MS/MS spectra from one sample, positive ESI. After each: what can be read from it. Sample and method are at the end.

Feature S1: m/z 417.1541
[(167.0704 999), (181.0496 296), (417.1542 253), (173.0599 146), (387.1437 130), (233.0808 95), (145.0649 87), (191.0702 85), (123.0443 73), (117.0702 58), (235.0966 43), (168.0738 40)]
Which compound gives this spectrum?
The ion is C22H25O8+. Energy setting: 27.5.
Structure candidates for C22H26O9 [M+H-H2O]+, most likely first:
  Ciwujiatone, COc1cc(C(=O)C2COC(c3cc(OC)c(O)c(OC)c3)C2CO)cc(OC)c1O: 0.34
  something else: 0.66
Assigned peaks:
  117.0702: C9H9+
  123.0443: C7H7O2+
  145.0649: C10H9O+
  167.0704: C9H11O3+
  173.0599: C11H9O2+
  181.0496: C9H9O4+
  191.0702: C11H11O3+
  233.0808: C13H13O4+
  235.0966: C13H15O4+
  387.1437: C21H23O7+ loss of CH2O
  417.1542: precursor

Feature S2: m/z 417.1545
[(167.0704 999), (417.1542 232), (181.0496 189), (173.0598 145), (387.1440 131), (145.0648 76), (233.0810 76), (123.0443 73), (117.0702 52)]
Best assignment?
The ion is C22H25O8+. Likely class: Furanoid lignans. Energy setting: 27.5.
Structure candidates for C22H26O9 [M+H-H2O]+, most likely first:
  Ciwujiatone, COc1cc(C(=O)C2COC(c3cc(OC)c(O)c(OC)c3)C2CO)cc(OC)c1O: 0.34
  something else: 0.66
Assigned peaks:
  117.0702: C9H9+
  123.0443: C7H7O2+
  145.0648: C10H9O+
  167.0704: C9H11O3+
  173.0598: C11H9O2+
  181.0496: C9H9O4+
  233.0810: C13H13O4+
  387.1440: C21H23O7+ loss of CH2O
  417.1542: precursor

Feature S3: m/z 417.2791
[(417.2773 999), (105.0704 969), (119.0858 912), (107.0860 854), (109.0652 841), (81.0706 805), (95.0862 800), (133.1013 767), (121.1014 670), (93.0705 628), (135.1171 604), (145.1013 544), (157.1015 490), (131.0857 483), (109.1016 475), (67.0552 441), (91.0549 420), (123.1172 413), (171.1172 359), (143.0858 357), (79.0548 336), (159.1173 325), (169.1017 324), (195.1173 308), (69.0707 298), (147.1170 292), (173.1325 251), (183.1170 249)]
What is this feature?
No confident match or formula. Energy setting: 27.5.

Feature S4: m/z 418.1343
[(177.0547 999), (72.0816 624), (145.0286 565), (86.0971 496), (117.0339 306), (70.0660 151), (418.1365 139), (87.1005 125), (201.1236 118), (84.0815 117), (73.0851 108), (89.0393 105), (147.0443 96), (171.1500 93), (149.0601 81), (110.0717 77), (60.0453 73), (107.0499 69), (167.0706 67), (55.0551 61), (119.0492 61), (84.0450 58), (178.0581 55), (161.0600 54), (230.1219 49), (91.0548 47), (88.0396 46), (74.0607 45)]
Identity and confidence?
The ion is C17H24NO11+. Energy setting: 27.5.
Assigned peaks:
  55.0551: C4H7+
  89.0393: C7H5+
  91.0548: C7H7+
  107.0499: C7H7O+
  117.0339: C8H5O+
  119.0492: C8H7O+
  145.0286: C9H5O2+
  147.0443: C9H7O2+
  149.0601: C9H9O2+
  161.0600: C10H9O2+
  167.0706: C9H11O3+
  177.0547: C10H9O3+
  418.1365: precursor

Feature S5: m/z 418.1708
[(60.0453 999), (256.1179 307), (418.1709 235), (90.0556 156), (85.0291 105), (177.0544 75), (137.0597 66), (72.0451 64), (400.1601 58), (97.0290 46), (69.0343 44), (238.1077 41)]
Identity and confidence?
Likely formula C18H27NO10 ([M+H]+, ion C18H28NO10+). Energy setting: 27.5.
Assigned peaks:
  60.0453: C2H6NO+
  69.0343: C4H5O+
  72.0451: C3H6NO+
  85.0291: C4H5O2+
  90.0556: C3H8NO2+
  97.0290: C5H5O2+
  137.0597: C8H9O2+
  177.0544: C10H9O3+
  238.1077: C12H16NO4+
  256.1179: C12H18NO5+
  400.1601: C18H26NO9+ loss of H2O
  418.1709: precursor

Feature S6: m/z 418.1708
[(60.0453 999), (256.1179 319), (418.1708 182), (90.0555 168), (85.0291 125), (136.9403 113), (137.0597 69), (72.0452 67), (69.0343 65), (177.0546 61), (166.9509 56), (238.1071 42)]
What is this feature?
Likely formula C18H27NO10 ([M+H]+, ion C18H28NO10+). Energy setting: 27.5.
Assigned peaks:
  60.0453: C2H6NO+
  69.0343: C4H5O+
  72.0452: C3H6NO+
  85.0291: C4H5O2+
  90.0555: C3H8NO2+
  137.0597: C8H9O2+
  177.0546: C10H9O3+
  238.1071: C12H16NO4+
  256.1179: C12H18NO5+
  418.1708: precursor

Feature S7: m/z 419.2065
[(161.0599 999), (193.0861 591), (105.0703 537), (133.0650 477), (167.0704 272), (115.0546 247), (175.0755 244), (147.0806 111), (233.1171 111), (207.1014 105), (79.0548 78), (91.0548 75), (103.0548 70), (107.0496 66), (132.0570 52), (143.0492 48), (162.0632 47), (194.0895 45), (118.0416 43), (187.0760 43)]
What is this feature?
Likely formula C23H30O7 ([M+H]+, ion C23H31O7+). Energy setting: 27.5.
Assigned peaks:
  79.0548: C6H7+
  91.0548: C7H7+
  103.0548: C8H7+
  105.0703: C8H9+
  107.0496: C7H7O+
  115.0546: C9H7+
  133.0650: C9H9O+
  143.0492: C10H7O+
  147.0806: C10H11O+
  161.0599: C10H9O2+
  167.0704: C9H11O3+
  175.0755: C11H11O2+
  187.0760: C12H11O2+
  193.0861: C11H13O3+
  207.1014: C12H15O3+
  233.1171: C14H17O3+

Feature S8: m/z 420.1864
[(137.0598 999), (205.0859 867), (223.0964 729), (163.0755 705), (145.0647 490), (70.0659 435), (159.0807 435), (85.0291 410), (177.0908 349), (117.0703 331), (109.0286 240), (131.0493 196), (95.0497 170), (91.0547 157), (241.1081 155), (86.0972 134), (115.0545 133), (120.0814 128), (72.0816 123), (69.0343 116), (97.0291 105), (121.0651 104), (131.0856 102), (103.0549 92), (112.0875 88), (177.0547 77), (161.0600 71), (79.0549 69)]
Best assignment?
The ion is C18H30NO10+. Energy setting: 27.5.
Assigned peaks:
  69.0343: C4H5O+
  79.0549: C6H7+
  85.0291: C4H5O2+
  91.0547: C7H7+
  95.0497: C6H7O+
  97.0291: C5H5O2+
  103.0549: C8H7+
  109.0286: C6H5O2+
  115.0545: C9H7+
  117.0703: C9H9+
  121.0651: C8H9O+
  131.0493: C9H7O+
  131.0856: C10H11+
  137.0598: C8H9O2+
  145.0647: C10H9O+
  159.0807: C11H11O+
  161.0600: C10H9O2+
  163.0755: C10H11O2+
  177.0547: C10H9O3+
  177.0908: C11H13O2+
  205.0859: C12H13O3+
  223.0964: C12H15O4+
  241.1081: C12H17O5+

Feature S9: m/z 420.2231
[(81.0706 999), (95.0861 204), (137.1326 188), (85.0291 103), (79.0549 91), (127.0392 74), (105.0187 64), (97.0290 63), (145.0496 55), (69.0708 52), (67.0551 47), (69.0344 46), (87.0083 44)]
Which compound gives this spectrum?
Likely formula C19H30O9 ([M+NH4]+, ion C19H34NO9+). Energy setting: 27.5.
Structure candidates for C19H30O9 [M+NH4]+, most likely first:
  CC(C)=CCCC(C)=CCOC1OC(COC(=O)CC(=O)O)C(O)C(O)C1O: 0.20
  C=CC(C)(CCC=C(C)C)OC1OC(COC(=O)CC(=O)O)C(O)C(O)C1O: 0.16
  something else: 0.64
Assigned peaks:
  67.0551: C5H7+
  69.0344: C4H5O+
  69.0708: C5H9+
  79.0549: C6H7+
  81.0706: C6H9+
  85.0291: C4H5O2+
  87.0083: C3H3O3+
  95.0861: C7H11+
  97.0290: C5H5O2+
  105.0187: C3H5O4+
  127.0392: C6H7O3+
  137.1326: C10H17+
  145.0496: C6H9O4+

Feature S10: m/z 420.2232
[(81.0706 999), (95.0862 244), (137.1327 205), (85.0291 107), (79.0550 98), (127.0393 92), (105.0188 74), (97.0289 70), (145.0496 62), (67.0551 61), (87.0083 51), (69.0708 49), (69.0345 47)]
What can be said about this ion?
Likely formula C19H30O9 ([M+NH4]+, ion C19H34NO9+). Energy setting: 27.5.
Structure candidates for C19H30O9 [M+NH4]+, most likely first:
  CC(C)=CCCC(C)=CCOC1OC(COC(=O)CC(=O)O)C(O)C(O)C1O: 0.20
  C=CC(C)(CCC=C(C)C)OC1OC(COC(=O)CC(=O)O)C(O)C(O)C1O: 0.16
  something else: 0.64
Assigned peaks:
  67.0551: C5H7+
  69.0345: C4H5O+
  69.0708: C5H9+
  79.0550: C6H7+
  81.0706: C6H9+
  85.0291: C4H5O2+
  87.0083: C3H3O3+
  95.0862: C7H11+
  97.0289: C5H5O2+
  105.0188: C3H5O4+
  127.0393: C6H7O3+
  137.1327: C10H17+
  145.0496: C6H9O4+

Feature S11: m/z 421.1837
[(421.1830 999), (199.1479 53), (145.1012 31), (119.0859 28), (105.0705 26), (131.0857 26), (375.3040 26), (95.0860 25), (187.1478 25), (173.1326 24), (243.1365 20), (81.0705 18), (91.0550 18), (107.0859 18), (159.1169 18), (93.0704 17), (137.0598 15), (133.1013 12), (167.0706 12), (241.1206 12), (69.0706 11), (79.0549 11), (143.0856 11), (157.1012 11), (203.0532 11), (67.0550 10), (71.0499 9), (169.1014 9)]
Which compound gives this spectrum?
The ion is C20H30NaO8+. Energy setting: 27.5.
Assigned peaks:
  67.0550: C5H7+
  69.0706: C5H9+
  71.0499: C4H7O+
  79.0549: C6H7+
  81.0705: C6H9+
  91.0550: C7H7+
  93.0704: C7H9+
  95.0860: C7H11+
  105.0705: C8H9+
  107.0859: C8H11+
  119.0859: C9H11+
  131.0857: C10H11+
  133.1013: C10H13+
  137.0598: C8H9O2+
  143.0856: C11H11+
  145.1012: C11H13+
  157.1012: C12H13+
  159.1169: C12H15+
  167.0706: C9H11O3+
  169.1014: C13H13+
  173.1326: C13H17+
  187.1478: C14H19+
  199.1479: C15H19+
  203.0532: C6H12NaO6+
  241.1206: C14H18NaO2+
  243.1365: C14H20NaO2+
  421.1830: precursor

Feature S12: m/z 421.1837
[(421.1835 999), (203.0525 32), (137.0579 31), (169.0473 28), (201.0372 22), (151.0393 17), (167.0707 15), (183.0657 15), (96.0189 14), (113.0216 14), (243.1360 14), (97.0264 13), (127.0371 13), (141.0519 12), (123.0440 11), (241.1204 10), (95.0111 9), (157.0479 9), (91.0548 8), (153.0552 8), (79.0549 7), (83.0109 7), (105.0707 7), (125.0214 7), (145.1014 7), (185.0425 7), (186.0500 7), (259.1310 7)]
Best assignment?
Likely formula C20H30O8 ([M+Na]+, ion C20H30NaO8+). Energy setting: 27.5.
Assigned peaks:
  79.0549: C6H7+
  83.0109: C2H4NaO2+
  91.0548: C7H7+
  95.0111: C3H4NaO2+
  97.0264: C3H6NaO2+
  105.0707: C8H9+
  113.0216: C3H6NaO3+
  123.0440: C7H7O2+
  125.0214: C4H6NaO3+
  127.0371: C4H8NaO3+
  137.0579: C6H10NaO2+
  141.0519: C5H10NaO3+
  145.1014: C11H13+
  151.0393: C8H7O3+
  153.0552: C8H9O3+
  157.0479: C5H10NaO4+
  167.0707: C9H11O3+
  169.0473: C6H10NaO4+
  183.0657: C9H11O4+
  185.0425: C6H10NaO5+
  201.0372: C6H10NaO6+
  203.0525: C6H12NaO6+
  241.1204: C14H18NaO2+
  243.1360: C14H20NaO2+
  259.1310: C14H20NaO3+
  421.1835: precursor

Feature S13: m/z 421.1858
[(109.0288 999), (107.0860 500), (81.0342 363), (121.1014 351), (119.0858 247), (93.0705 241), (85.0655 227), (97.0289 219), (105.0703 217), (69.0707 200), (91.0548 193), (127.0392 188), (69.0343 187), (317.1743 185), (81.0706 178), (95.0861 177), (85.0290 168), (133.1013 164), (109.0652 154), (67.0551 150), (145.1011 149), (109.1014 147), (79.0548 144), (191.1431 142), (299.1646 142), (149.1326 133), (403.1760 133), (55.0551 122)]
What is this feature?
Likely formula C22H28O8 ([M+H]+, ion C22H29O8+). Energy setting: 27.5.
Assigned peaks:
  55.0551: C4H7+
  67.0551: C5H7+
  69.0343: C4H5O+
  69.0707: C5H9+
  79.0548: C6H7+
  81.0342: C5H5O+
  81.0706: C6H9+
  85.0290: C4H5O2+
  85.0655: C5H9O+
  91.0548: C7H7+
  93.0705: C7H9+
  95.0861: C7H11+
  97.0289: C5H5O2+
  105.0703: C8H9+
  107.0860: C8H11+
  109.0288: C6H5O2+
  109.0652: C7H9O+
  109.1014: C8H13+
  119.0858: C9H11+
  121.1014: C9H13+
  127.0392: C6H7O3+
  133.1013: C10H13+
  145.1011: C11H13+
  149.1326: C11H17+
  191.1431: C13H19O+
  299.1646: C19H23O3+
  403.1760: C22H27O7+ loss of H2O

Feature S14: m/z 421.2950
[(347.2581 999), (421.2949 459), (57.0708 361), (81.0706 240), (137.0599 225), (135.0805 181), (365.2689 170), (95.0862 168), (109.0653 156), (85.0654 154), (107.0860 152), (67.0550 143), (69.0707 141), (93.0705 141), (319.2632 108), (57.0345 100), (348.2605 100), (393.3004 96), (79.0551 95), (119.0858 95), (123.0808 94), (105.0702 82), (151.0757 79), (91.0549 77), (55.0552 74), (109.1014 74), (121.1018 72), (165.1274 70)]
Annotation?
The ion is C25H41O5+. Energy setting: 27.5.
Assigned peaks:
  55.0552: C4H7+
  57.0345: C3H5O+
  57.0708: C4H9+
  67.0550: C5H7+
  69.0707: C5H9+
  79.0551: C6H7+
  81.0706: C6H9+
  85.0654: C5H9O+
  91.0549: C7H7+
  93.0705: C7H9+
  95.0862: C7H11+
  105.0702: C8H9+
  107.0860: C8H11+
  109.0653: C7H9O+
  109.1014: C8H13+
  119.0858: C9H11+
  121.1018: C9H13+
  123.0808: C8H11O+
  135.0805: C9H11O+
  137.0599: C8H9O2+
  151.0757: C9H11O2+
  165.1274: C11H17O+
  319.2632: C21H35O2+
  347.2581: C22H35O3+ loss of C3H6O2
  365.2689: C22H37O4+ loss of C3H4O
  393.3004: C24H41O4+ loss of CO
  421.2949: precursor

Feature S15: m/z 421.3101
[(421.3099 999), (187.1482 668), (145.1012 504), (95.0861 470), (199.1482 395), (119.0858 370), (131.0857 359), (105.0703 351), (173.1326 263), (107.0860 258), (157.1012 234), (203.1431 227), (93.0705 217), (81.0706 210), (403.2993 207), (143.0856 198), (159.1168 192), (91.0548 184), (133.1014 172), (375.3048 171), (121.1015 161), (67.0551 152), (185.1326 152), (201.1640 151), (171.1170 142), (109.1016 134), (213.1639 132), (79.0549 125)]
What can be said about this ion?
The ion is C29H41O2+. Energy setting: 27.5.
Assigned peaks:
  67.0551: C5H7+
  79.0549: C6H7+
  81.0706: C6H9+
  91.0548: C7H7+
  93.0705: C7H9+
  95.0861: C7H11+
  105.0703: C8H9+
  107.0860: C8H11+
  109.1016: C8H13+
  119.0858: C9H11+
  121.1015: C9H13+
  131.0857: C10H11+
  133.1014: C10H13+
  143.0856: C11H11+
  145.1012: C11H13+
  157.1012: C12H13+
  159.1168: C12H15+
  171.1170: C13H15+
  173.1326: C13H17+
  185.1326: C14H17+
  187.1482: C14H19+
  199.1482: C15H19+
  201.1640: C15H21+
  203.1431: C14H19O+
  213.1639: C16H21+
  375.3048: C28H39+ loss of CH2O2
  403.2993: C29H39O+ loss of H2O
  421.3099: precursor

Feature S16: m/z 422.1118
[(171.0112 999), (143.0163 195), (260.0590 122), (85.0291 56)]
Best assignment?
Likely formula C16H23NO10S ([M+H]+, ion C16H24NO10S+). Energy setting: 27.5.
Assigned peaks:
  85.0291: C4H5O2+
  143.0163: C6H7O2S+
  171.0112: C7H7O3S+
  260.0590: C10H14NO5S+

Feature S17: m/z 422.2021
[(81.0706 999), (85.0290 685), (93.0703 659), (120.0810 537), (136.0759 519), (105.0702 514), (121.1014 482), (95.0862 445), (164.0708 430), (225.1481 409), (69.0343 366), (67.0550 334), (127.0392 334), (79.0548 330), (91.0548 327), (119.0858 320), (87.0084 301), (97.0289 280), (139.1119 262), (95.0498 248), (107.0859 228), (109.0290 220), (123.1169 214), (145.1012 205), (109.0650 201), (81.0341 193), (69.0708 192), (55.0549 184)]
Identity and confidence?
The ion is C18H32NO10+. Energy setting: 27.5.
Assigned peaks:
  55.0549: C4H7+
  67.0550: C5H7+
  69.0343: C4H5O+
  69.0708: C5H9+
  79.0548: C6H7+
  81.0341: C5H5O+
  81.0706: C6H9+
  85.0290: C4H5O2+
  87.0084: C3H3O3+
  91.0548: C7H7+
  93.0703: C7H9+
  95.0498: C6H7O+
  95.0862: C7H11+
  97.0289: C5H5O2+
  105.0702: C8H9+
  107.0859: C8H11+
  109.0290: C6H5O2+
  109.0650: C7H9O+
  119.0858: C9H11+
  121.1014: C9H13+
  123.1169: C9H15+
  127.0392: C6H7O3+
  139.1119: C9H15O+
  145.1012: C11H13+
  164.0708: C9H10NO2+
  225.1481: C13H21O3+

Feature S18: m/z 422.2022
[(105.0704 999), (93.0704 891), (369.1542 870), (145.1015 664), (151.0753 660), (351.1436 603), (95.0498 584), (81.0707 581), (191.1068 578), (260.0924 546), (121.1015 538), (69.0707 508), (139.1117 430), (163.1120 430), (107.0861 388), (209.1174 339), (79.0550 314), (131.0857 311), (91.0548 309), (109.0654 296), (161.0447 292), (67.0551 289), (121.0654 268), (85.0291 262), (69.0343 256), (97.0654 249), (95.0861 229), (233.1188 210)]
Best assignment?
Likely formula C18H28O10 ([M+NH4]+, ion C18H32NO10+). Energy setting: 27.5.
Structure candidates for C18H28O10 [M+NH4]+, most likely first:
  O=C(O)CCCCCCCC1OC(O)CC1C1(O)C(=O)OC2C(O)COC21O: 0.12
  something else: 0.88
Assigned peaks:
  67.0551: C5H7+
  69.0343: C4H5O+
  69.0707: C5H9+
  79.0550: C6H7+
  81.0707: C6H9+
  85.0291: C4H5O2+
  91.0548: C7H7+
  93.0704: C7H9+
  95.0498: C6H7O+
  95.0861: C7H11+
  97.0654: C6H9O+
  105.0704: C8H9+
  107.0861: C8H11+
  109.0654: C7H9O+
  121.0654: C8H9O+
  121.1015: C9H13+
  131.0857: C10H11+
  139.1117: C9H15O+
  145.1015: C11H13+
  151.0753: C9H11O2+
  161.0447: C6H9O5+
  163.1120: C11H15O+
  191.1068: C12H15O2+
  209.1174: C12H17O3+
  351.1436: C18H23O7+ loss of H9NO3
  369.1542: C18H25O8+ loss of 2 H2O + NH3

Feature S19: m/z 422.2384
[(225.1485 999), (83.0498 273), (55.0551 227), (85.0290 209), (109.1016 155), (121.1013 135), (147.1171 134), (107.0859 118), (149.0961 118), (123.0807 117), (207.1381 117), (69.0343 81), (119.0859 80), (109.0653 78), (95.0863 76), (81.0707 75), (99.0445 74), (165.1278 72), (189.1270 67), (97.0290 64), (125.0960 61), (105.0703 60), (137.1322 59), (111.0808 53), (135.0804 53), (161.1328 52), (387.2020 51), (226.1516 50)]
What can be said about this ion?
Likely formula C19H32O9 ([M+NH4]+, ion C19H36NO9+). Energy setting: 27.5.
Assigned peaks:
  55.0551: C4H7+
  69.0343: C4H5O+
  81.0707: C6H9+
  83.0498: C5H7O+
  85.0290: C4H5O2+
  95.0863: C7H11+
  97.0290: C5H5O2+
  99.0445: C5H7O2+
  105.0703: C8H9+
  107.0859: C8H11+
  109.0653: C7H9O+
  109.1016: C8H13+
  111.0808: C7H11O+
  119.0859: C9H11+
  121.1013: C9H13+
  123.0807: C8H11O+
  125.0960: C8H13O+
  135.0804: C9H11O+
  137.1322: C10H17+
  147.1171: C11H15+
  149.0961: C10H13O+
  161.1328: C12H17+
  165.1278: C11H17O+
  189.1270: C13H17O+
  207.1381: C13H19O2+
  225.1485: C13H21O3+
  387.2020: C19H31O8+ loss of H2O + NH3

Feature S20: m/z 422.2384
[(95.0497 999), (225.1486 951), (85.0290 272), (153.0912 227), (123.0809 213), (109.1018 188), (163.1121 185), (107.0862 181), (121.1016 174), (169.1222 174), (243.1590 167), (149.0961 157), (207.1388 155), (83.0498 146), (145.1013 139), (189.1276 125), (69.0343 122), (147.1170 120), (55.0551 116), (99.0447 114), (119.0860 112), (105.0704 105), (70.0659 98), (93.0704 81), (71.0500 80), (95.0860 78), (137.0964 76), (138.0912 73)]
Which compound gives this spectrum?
Likely formula C19H32O9 ([M+NH4]+, ion C19H36NO9+). Energy setting: 27.5.
Assigned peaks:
  55.0551: C4H7+
  69.0343: C4H5O+
  71.0500: C4H7O+
  83.0498: C5H7O+
  85.0290: C4H5O2+
  93.0704: C7H9+
  95.0497: C6H7O+
  95.0860: C7H11+
  99.0447: C5H7O2+
  105.0704: C8H9+
  107.0862: C8H11+
  109.1018: C8H13+
  119.0860: C9H11+
  121.1016: C9H13+
  123.0809: C8H11O+
  137.0964: C9H13O+
  145.1013: C11H13+
  147.1170: C11H15+
  149.0961: C10H13O+
  153.0912: C9H13O2+
  163.1121: C11H15O+
  169.1222: C10H17O2+
  189.1276: C13H17O+
  207.1388: C13H19O2+
  225.1486: C13H21O3+
  243.1590: C13H23O4+

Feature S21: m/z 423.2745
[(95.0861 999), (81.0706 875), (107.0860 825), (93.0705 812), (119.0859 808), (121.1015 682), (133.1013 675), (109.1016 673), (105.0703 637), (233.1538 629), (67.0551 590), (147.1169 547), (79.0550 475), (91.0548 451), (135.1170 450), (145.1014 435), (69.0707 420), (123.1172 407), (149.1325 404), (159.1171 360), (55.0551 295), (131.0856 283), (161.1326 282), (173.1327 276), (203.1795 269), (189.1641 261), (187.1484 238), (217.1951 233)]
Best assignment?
The ion is C24H39O6+. Energy setting: 27.5.
Assigned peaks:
  55.0551: C4H7+
  67.0551: C5H7+
  69.0707: C5H9+
  79.0550: C6H7+
  81.0706: C6H9+
  91.0548: C7H7+
  93.0705: C7H9+
  95.0861: C7H11+
  105.0703: C8H9+
  107.0860: C8H11+
  109.1016: C8H13+
  119.0859: C9H11+
  121.1015: C9H13+
  123.1172: C9H15+
  131.0856: C10H11+
  133.1013: C10H13+
  135.1170: C10H15+
  145.1014: C11H13+
  147.1169: C11H15+
  149.1325: C11H17+
  159.1171: C12H15+
  161.1326: C12H17+
  173.1327: C13H17+
  187.1484: C14H19+
  189.1641: C14H21+
  203.1795: C15H23+
  217.1951: C16H25+
  233.1538: C15H21O2+

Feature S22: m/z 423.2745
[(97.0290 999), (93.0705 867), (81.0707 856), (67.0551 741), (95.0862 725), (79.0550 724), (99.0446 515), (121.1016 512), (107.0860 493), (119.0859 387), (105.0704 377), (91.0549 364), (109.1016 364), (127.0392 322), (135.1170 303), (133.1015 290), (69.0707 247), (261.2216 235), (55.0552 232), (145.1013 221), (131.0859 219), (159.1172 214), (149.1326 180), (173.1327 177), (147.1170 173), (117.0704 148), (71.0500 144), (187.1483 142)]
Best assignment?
The ion is C24H39O6+. Energy setting: 27.5.
Assigned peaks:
  55.0552: C4H7+
  67.0551: C5H7+
  69.0707: C5H9+
  71.0500: C4H7O+
  79.0550: C6H7+
  81.0707: C6H9+
  91.0549: C7H7+
  93.0705: C7H9+
  95.0862: C7H11+
  97.0290: C5H5O2+
  99.0446: C5H7O2+
  105.0704: C8H9+
  107.0860: C8H11+
  109.1016: C8H13+
  117.0704: C9H9+
  119.0859: C9H11+
  121.1016: C9H13+
  127.0392: C6H7O3+
  131.0859: C10H11+
  133.1015: C10H13+
  135.1170: C10H15+
  145.1013: C11H13+
  147.1170: C11H15+
  149.1326: C11H17+
  159.1172: C12H15+
  173.1327: C13H17+
  187.1483: C14H19+
  261.2216: C18H29O+

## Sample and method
Organism listed for the study: Platycodon grandiflorus
Instrument: Q Exactive
Project: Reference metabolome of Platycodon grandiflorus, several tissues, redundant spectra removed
